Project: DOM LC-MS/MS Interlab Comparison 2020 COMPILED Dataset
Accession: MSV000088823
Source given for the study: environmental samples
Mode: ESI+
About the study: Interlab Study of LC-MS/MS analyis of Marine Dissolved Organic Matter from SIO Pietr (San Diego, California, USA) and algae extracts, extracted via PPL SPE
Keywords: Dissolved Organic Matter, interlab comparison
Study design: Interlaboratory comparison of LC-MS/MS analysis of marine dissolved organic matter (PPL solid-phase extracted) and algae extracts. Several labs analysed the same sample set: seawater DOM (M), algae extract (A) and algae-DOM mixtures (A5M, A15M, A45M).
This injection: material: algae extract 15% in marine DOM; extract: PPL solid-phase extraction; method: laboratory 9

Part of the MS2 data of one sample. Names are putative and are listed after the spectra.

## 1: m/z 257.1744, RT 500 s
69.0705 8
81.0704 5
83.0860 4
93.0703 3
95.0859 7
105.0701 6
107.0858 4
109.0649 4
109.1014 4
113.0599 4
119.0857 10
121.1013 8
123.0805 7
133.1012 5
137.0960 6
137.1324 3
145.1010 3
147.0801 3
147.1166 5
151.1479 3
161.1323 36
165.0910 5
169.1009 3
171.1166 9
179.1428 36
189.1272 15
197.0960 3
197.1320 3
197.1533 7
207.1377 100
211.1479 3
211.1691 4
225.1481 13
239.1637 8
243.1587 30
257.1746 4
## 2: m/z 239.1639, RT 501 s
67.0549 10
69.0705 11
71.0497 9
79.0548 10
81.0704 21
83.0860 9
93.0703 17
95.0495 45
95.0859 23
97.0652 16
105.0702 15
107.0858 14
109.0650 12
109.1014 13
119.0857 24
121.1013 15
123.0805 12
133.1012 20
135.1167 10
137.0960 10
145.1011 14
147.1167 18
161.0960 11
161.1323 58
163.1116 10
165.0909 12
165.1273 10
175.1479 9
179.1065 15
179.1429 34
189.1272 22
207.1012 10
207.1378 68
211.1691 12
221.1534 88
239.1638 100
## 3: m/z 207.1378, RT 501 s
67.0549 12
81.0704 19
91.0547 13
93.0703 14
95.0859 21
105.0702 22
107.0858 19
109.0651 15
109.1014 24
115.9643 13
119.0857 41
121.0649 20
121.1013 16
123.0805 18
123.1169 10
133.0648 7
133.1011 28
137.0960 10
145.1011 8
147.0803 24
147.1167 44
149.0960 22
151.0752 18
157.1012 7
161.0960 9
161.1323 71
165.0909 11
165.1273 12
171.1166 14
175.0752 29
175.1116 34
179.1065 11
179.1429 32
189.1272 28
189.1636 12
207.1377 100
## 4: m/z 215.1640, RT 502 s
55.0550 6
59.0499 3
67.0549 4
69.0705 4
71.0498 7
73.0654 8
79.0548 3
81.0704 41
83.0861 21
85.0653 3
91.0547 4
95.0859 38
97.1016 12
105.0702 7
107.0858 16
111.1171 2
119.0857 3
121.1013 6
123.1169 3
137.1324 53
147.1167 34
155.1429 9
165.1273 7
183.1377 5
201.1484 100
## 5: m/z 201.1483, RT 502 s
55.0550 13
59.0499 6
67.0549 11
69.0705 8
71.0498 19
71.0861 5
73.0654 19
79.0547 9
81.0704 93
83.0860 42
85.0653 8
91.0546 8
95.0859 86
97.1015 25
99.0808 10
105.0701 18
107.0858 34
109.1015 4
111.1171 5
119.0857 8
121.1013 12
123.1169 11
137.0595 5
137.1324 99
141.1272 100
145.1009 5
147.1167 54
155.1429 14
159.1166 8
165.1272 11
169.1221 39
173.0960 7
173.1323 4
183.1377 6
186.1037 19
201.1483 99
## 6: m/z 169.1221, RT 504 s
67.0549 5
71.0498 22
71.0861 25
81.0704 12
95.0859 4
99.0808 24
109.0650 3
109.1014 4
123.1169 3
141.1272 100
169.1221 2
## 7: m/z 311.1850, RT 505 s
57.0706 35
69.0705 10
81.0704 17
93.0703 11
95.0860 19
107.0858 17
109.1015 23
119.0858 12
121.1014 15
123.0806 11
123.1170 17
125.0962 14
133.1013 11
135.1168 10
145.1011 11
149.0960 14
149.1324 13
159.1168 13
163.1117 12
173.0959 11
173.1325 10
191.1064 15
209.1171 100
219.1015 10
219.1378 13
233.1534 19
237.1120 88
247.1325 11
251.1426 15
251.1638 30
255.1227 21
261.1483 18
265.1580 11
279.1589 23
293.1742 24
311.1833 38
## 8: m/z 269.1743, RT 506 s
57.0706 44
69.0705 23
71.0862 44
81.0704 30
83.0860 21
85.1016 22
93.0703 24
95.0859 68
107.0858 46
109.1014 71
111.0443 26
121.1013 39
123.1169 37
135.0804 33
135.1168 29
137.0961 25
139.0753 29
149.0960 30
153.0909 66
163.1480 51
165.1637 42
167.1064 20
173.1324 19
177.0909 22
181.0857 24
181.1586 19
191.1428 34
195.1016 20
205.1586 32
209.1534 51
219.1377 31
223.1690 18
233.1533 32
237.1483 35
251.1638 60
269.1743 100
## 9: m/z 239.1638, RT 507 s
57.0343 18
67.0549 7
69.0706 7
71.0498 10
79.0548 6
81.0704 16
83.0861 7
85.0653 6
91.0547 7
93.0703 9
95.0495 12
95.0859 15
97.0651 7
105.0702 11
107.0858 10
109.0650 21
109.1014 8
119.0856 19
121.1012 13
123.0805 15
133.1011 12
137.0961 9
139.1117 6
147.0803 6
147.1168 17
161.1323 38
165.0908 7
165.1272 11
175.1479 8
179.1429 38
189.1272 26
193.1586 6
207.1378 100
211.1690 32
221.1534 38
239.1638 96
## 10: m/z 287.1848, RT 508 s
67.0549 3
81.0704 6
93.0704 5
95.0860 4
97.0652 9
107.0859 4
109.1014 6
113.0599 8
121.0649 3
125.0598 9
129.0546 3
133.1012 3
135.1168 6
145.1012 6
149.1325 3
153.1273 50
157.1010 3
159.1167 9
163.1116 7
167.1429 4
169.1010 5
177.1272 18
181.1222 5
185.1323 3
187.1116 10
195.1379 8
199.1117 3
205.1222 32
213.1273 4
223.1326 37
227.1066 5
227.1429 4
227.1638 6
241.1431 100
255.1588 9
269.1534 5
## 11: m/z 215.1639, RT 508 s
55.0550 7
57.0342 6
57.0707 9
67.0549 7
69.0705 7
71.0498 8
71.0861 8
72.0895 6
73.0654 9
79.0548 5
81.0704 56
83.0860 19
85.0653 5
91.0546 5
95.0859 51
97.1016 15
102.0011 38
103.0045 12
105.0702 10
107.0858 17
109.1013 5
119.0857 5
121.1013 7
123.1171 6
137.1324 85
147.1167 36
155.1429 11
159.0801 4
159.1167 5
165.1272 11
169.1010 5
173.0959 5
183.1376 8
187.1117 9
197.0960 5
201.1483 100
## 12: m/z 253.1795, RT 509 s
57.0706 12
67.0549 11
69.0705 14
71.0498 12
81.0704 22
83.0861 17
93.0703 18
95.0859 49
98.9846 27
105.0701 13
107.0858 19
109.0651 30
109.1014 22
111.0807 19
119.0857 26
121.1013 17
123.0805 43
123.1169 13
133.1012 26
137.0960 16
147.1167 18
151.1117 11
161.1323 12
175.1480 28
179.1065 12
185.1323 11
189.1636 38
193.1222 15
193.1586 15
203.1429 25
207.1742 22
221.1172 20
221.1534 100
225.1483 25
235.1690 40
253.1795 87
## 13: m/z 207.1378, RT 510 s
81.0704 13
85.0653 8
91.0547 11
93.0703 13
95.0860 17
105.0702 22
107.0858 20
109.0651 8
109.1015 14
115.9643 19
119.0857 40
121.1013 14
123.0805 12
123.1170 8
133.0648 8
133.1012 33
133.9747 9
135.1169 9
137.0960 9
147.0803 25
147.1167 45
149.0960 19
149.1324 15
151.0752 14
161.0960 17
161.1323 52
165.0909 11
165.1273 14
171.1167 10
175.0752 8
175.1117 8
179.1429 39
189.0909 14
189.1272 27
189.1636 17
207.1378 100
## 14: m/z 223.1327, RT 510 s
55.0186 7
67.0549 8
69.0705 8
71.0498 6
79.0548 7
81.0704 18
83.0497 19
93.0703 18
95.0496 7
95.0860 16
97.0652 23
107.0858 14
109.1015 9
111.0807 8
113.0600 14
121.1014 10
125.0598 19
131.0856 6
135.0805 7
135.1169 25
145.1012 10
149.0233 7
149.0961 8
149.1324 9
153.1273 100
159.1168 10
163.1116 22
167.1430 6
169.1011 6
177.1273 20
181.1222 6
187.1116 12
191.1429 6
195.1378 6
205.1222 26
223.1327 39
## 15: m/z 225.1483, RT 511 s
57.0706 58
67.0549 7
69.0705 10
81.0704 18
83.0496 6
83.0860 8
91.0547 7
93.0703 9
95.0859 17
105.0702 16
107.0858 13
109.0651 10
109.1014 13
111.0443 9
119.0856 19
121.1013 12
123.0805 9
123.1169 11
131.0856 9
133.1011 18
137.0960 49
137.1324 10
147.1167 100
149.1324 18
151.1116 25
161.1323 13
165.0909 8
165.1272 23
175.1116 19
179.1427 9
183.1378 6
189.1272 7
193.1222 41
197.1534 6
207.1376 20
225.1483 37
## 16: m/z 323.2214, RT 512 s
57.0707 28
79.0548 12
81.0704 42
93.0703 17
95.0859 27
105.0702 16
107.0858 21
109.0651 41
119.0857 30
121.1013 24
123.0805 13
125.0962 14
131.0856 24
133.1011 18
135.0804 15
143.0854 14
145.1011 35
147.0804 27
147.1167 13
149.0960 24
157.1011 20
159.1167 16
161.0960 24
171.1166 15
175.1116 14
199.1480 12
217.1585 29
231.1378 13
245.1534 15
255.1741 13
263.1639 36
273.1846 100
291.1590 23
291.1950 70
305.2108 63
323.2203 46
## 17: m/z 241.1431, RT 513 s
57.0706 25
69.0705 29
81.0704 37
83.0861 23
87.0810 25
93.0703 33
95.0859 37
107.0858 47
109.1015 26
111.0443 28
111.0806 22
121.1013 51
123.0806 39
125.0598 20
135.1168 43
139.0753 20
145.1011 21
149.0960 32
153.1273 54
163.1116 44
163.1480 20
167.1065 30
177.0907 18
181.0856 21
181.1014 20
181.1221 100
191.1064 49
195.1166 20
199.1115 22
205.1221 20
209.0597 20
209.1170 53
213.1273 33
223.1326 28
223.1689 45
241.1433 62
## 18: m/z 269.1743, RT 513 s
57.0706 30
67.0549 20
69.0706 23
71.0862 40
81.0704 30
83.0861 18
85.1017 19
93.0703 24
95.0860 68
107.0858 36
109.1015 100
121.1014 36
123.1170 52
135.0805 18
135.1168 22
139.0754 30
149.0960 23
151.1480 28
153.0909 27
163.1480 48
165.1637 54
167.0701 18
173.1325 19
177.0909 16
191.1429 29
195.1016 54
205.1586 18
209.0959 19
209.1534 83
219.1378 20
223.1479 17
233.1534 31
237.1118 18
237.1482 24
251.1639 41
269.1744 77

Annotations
1 (257.1744): Ion C14H25O4+, likely [M+H]+ of C14H24O4; structure open.
2 (239.1639): The ion is C14H23O3+.
3 (207.1378): Fragments: 175.1116 C12H15O+, 161.1323 C12H17+, 147.1167 C11H15+, 119.0857 C9H11+. The ion is C13H19O2+.
4 (215.1640): Ion C12H23O3+, likely [M+H]+ of C12H22O3; structure open.
5 (201.1483): The ion is C11H21O3+. Possibly formed in the source.
6 (169.1221): The ion is C10H17O2+.
7 (311.1850): The ion is C17H27O5+.
8 (269.1743): Fragment formulas: 109.1014 C8H13+, 95.0859 C7H11+. The ion is C15H25O4+.
9 (239.1638): The ion is C14H23O3+.
10 (287.1848): Ion C15H27O5+, likely [M+H]+ of C15H26O5; structure open.
11 (215.1639): Ion C12H23O3+, likely [M+H]+ of C12H22O3; structure open.
12 (253.1795): The ion is C15H25O3+.
13 (207.1378): The ion is C13H19O2+.
14 (223.1327): Main product ions: 205.1222 C13H17O2+, 153.1273 C10H17O+. The ion is C13H19O3+.
15 (225.1483): The ion is C13H21O3+.
16 (323.2214): The ion is C19H31O4+.
17 (241.1431): Fragments: 181.1221 C11H17O2+, 153.1273 C10H17O+. The ion is C13H21O4+.
18 (269.1743): The ion is C15H25O4+.
